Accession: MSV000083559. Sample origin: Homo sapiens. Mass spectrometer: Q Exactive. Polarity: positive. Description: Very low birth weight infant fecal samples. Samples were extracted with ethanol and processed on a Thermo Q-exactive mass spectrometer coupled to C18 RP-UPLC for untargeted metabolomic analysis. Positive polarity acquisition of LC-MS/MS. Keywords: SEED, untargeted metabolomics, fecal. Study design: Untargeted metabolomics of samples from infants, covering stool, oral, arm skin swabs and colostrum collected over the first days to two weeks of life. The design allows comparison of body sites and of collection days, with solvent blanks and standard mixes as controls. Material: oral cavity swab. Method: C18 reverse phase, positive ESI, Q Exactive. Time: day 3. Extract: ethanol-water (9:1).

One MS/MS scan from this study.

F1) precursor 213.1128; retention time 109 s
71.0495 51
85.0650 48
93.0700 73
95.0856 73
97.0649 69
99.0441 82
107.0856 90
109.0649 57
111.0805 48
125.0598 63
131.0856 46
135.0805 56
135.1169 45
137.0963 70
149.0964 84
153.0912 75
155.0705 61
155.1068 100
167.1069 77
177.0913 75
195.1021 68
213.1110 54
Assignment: Ion formula C11H17O4+; adduct and structure open.
Assigned peaks: m/z 71.0495 C4H7O+ | m/z 85.0650 C5H9O+ | m/z 93.0700 C7H9+ | m/z 95.0856 C7H11+ | m/z 97.0649 C6H9O+ | m/z 99.0441 C5H7O2+ | m/z 107.0856 C8H11+ | m/z 109.0649 C7H9O+ | m/z 111.0805 C7H11O+ | m/z 125.0598 C7H9O2+ | m/z 131.0856 C10H11+ | m/z 135.0805 C9H11O+ | m/z 135.1169 C10H15+ | m/z 137.0963 C9H13O+ | m/z 149.0964 C10H13O+ | m/z 153.0912 C9H13O2+ | m/z 155.0705 C8H11O3+ | m/z 155.1068 C9H15O2+ | m/z 167.1069 C10H15O2+ | m/z 177.0913 C11H13O2+ | m/z 195.1021 C11H15O3+ | m/z 213.1110 C11H17O4+ precursor
